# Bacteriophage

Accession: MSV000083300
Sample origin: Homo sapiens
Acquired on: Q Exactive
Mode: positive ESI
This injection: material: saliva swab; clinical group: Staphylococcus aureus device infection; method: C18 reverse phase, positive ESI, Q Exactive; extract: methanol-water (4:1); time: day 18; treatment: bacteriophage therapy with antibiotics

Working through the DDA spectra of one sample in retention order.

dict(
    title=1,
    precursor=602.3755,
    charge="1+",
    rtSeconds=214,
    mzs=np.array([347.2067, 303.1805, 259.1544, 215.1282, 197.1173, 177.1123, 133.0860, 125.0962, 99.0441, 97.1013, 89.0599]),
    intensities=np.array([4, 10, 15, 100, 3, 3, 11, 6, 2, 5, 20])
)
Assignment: Likely formula C27H52O13 ([M+NH4]+, ion C27H56NO13+). Confidence 0.98.
Peaks:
89.0599 C4H9O2+
97.1013 C7H13+
125.0962 C8H13O+
133.0860 C6H13O3+
215.1282 C11H19O4+
259.1544 C13H23O5+
303.1805 C15H27O6+
Possible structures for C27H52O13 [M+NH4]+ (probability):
O=C(O)CCCCCCCC(=O)OCCOCCOCCOCCOCCOCCOCCOCCOCCO (in silico), p=15%
O=C(CCCCCCCC(=O)OCCOCCOCCOCCOCCO)OCCOCCOCCOCCO (in silico), p=7%
not listed, p=78%

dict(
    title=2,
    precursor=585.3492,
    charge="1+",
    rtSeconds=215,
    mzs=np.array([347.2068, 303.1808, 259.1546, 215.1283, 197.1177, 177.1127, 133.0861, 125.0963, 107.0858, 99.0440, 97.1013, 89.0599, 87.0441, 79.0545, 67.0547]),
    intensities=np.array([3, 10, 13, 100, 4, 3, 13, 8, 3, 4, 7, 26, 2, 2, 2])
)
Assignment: Ion formula C27H53O13+; adduct and structure open. Confidence 0.94.
Peaks:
89.0599 C4H9O2+
97.1013 C7H13+
125.0963 C8H13O+
133.0861 C6H13O3+
215.1283 C11H19O4+
259.1546 C13H23O5+
303.1808 C15H27O6+

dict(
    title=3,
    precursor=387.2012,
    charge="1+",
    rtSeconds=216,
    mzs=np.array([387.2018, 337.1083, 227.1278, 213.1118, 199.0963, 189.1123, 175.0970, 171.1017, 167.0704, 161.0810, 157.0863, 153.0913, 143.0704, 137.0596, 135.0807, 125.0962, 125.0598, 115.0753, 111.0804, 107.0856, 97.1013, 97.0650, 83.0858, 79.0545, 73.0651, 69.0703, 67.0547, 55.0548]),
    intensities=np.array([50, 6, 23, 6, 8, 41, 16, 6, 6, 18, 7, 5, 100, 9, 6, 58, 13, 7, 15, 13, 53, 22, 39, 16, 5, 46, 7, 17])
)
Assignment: Ion formula C19H31O8+; adduct and structure open. Confidence 0.96.
Peaks:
55.0548 C4H7+
67.0547 C5H7+
69.0703 C5H9+
73.0651 C4H9O+
79.0545 C6H7+
83.0858 C6H11+
97.0650 C6H9O+
97.1013 C7H13+
107.0856 C8H11+
111.0804 C7H11O+
115.0753 C6H11O2+
125.0598 C7H9O2+
125.0962 C8H13O+
135.0807 C9H11O+
137.0596 C8H9O2+
143.0704 C7H11O3+
153.0913 C9H13O2+
157.0863 C8H13O3+
161.0810 C7H13O4+
167.0704 C9H11O3+
171.1017 C9H15O3+
175.0970 C8H15O4+
189.1123 C9H17O4+
199.0963 C10H15O4+
213.1118 C11H17O4+
227.1278 C12H19O4+
387.2018 C19H31O8+ precursor

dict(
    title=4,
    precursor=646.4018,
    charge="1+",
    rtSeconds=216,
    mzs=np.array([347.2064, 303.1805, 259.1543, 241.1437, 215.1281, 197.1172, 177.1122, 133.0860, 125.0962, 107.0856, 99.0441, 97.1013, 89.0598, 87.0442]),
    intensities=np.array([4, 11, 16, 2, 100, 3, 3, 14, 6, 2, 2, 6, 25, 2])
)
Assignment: Likely formula C29H56O14 ([M+NH4]+, ion C29H60NO14+). Confidence 0.99.
Peaks:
89.0598 C4H9O2+
97.1013 C7H13+
125.0962 C8H13O+
133.0860 C6H13O3+
215.1281 C11H19O4+
259.1543 C13H23O5+
303.1805 C15H27O6+
347.2064 C17H31O7+
Possible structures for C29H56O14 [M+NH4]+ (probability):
O=C(O)CCCCCCCC(=O)OCCOCCOCCOCCOCCOCCOCCOCCOCCOCCO (in silico), p=16%
not listed, p=84%

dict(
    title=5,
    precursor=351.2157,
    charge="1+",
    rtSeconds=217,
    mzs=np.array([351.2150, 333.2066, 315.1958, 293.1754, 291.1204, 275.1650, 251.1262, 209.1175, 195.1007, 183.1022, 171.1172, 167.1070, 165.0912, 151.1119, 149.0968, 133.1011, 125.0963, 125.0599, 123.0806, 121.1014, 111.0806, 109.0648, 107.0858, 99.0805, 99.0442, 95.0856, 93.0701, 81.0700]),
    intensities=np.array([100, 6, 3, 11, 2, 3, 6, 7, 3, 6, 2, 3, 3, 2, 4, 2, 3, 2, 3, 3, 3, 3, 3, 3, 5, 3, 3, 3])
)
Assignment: Ion formula C20H31O5+; adduct and structure open. Confidence 1.00.
Peaks:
81.0700 C6H9+
93.0701 C7H9+
95.0856 C7H11+
99.0442 C5H7O2+
99.0805 C6H11O+
107.0858 C8H11+
109.0648 C7H9O+
111.0806 C7H11O+
121.1014 C9H13+
123.0806 C8H11O+
125.0599 C7H9O2+
125.0963 C8H13O+
133.1011 C10H13+
149.0968 C10H13O+
151.1119 C10H15O+
165.0912 C10H13O2+
167.1070 C10H15O2+
171.1172 C13H15+
183.1022 C10H15O3+
209.1175 C12H17O3+
275.1650 C17H23O3+ (C3H8O2 lost)
293.1754 C17H25O4+ (C3H6O lost)
315.1958 C20H27O3+ (2 H2O lost)
333.2066 C20H29O4+ (H2O lost)
351.2150 C20H31O5+ precursor

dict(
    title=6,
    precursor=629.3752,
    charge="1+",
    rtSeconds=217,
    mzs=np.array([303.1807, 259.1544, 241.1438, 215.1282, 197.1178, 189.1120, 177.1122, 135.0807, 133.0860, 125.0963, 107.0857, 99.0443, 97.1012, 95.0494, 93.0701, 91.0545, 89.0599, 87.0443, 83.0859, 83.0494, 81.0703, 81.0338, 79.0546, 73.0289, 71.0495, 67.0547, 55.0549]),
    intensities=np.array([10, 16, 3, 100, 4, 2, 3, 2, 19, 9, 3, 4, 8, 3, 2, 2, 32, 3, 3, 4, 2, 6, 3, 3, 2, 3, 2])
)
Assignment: Ion formula C29H57O14+; adduct and structure open. Confidence 0.95.
Peaks:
81.0338 C5H5O+
89.0599 C4H9O2+
97.1012 C7H13+
99.0443 C5H7O2+
125.0963 C8H13O+
133.0860 C6H13O3+
197.1178 C11H17O3+
215.1282 C11H19O4+
259.1544 C13H23O5+
303.1807 C15H27O6+

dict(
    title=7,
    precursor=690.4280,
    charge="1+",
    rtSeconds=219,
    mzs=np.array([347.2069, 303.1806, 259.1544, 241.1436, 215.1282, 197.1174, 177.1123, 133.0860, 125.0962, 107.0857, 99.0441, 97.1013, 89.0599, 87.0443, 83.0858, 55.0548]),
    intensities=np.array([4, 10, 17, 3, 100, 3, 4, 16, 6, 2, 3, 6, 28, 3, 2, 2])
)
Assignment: Likely formula C31H60O15 ([M+NH4]+, ion C31H64NO15+). Confidence 0.97.
Peaks:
89.0599 C4H9O2+
97.1013 C7H13+
125.0962 C8H13O+
133.0860 C6H13O3+
215.1282 C11H19O4+
259.1544 C13H23O5+
303.1806 C15H27O6+
347.2069 C17H31O7+
Possible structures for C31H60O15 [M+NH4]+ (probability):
O=C(O)CCCCCCCC(=O)OCCOCCOCCOCCOCCOCCOCCOCCOCCOCCOCCO (in silico), p=20%
not listed, p=80%

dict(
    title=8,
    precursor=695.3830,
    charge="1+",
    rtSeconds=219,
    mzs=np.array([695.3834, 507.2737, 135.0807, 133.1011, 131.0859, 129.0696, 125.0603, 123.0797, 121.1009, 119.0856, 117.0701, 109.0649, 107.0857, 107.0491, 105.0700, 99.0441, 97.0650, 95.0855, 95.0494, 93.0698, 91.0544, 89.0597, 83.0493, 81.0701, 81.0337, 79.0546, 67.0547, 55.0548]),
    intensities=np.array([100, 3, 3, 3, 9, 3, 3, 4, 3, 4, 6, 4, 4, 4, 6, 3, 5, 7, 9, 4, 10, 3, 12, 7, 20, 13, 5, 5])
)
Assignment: Likely formula C31H60O15 ([M+Na]+, ion C31H60NaO15+). Another ion of the same compound would help confirm this. Confidence 0.92.
Peaks:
55.0548 C4H7+
67.0547 C5H7+
79.0546 C6H7+
81.0337 C5H5O+
81.0701 C6H9+
83.0493 C5H7O+
89.0597 C4H9O2+
91.0544 C7H7+
93.0698 C7H9+
95.0494 C6H7O+
95.0855 C7H11+
97.0650 C6H9O+
99.0441 C5H7O2+
105.0700 C8H9+
107.0491 C7H7O+
107.0857 C8H11+
109.0649 C7H9O+
117.0701 C9H9+
119.0856 C9H11+
121.1009 C9H13+
123.0797 C8H11O+
125.0603 C7H9O2+
129.0696 C10H9+
131.0859 C10H11+
133.1011 C10H13+
135.0807 C9H11O+
695.3834 C31H60NaO15+ precursor

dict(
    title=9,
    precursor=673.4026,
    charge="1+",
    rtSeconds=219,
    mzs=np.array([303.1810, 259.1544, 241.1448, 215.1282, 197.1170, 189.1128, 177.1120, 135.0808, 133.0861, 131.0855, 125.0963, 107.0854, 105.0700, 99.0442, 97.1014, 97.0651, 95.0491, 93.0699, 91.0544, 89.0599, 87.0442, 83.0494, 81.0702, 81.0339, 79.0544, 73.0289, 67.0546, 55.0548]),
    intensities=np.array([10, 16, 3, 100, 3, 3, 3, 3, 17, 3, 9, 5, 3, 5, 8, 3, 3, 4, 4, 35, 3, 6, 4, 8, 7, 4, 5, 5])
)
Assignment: Ion formula C31H61O15+; adduct and structure open. Confidence 0.97.
Peaks:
55.0548 C4H7+
67.0546 C5H7+
73.0289 C3H5O2+
79.0544 C6H7+
81.0339 C5H5O+
81.0702 C6H9+
83.0494 C5H7O+
89.0599 C4H9O2+
91.0544 C7H7+
97.1014 C7H13+
99.0442 C5H7O2+
107.0854 C8H11+
125.0963 C8H13O+
133.0861 C6H13O3+
215.1282 C11H19O4+
259.1544 C13H23O5+
303.1810 C15H27O6+

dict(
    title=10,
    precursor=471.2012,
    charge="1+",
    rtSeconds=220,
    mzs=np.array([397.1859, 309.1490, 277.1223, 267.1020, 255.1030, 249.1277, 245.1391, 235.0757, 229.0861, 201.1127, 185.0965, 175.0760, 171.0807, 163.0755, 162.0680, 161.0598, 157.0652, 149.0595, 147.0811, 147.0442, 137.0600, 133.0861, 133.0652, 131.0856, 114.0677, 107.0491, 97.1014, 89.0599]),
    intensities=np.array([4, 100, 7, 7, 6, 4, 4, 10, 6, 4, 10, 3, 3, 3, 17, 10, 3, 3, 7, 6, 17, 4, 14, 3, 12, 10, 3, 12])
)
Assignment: Best ion formula, uncertain: C26H31O8+. Confidence 0.75.
Peaks:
89.0599 C4H9O2+
107.0491 C7H7O+
133.0652 C9H9O+
137.0600 C8H9O2+
147.0442 C9H7O2+
147.0811 C10H11O+
161.0598 C10H9O2+
162.0680 C10H10O2+•
185.0965 C13H13O+
201.1127 C10H17O4+
229.0861 C14H13O3+
235.0757 C16H11O2+
267.1020 C17H15O3+
277.1223 C19H17O2+
309.1490 C20H21O3+

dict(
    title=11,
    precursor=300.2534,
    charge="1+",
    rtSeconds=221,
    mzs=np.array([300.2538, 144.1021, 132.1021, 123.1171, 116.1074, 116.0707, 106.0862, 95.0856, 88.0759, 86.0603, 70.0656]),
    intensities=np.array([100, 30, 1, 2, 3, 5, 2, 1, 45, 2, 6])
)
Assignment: Likely formula C17H33NO3 ([M+H]+, ion C17H34NO3+). Confidence 0.77.
Peaks:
70.0656 C4H8N+
88.0759 C4H10NO+
116.0707 C5H10NO2+
116.1074 C6H14NO+
123.1171 C9H15+
144.1021 C7H14NO2+
300.2538 C17H34NO3+ precursor

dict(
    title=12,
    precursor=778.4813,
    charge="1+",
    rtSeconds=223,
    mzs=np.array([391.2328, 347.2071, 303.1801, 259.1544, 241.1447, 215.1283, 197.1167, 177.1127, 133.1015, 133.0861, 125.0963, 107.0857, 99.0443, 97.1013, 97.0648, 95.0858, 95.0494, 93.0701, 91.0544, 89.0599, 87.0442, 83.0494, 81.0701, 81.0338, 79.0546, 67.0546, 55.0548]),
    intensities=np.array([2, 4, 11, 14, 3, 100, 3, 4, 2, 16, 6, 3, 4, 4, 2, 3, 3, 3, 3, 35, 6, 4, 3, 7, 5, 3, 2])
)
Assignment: Likely formula C35H68O17 ([M+NH4]+, ion C35H72NO17+). Confidence 0.96.
Peaks:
79.0546 C6H7+
81.0338 C5H5O+
87.0442 C4H7O2+
89.0599 C4H9O2+
97.1013 C7H13+
125.0963 C8H13O+
133.0861 C6H13O3+
215.1283 C11H19O4+
259.1544 C13H23O5+
303.1801 C15H27O6+
Possible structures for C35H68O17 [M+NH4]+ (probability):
O=C(O)CCCCCCCC(=O)OCCOCCOCCOCCOCCOCCOCCOCCOCCOCCOCCOCCOCCO (in silico), p=22%
not listed, p=78%
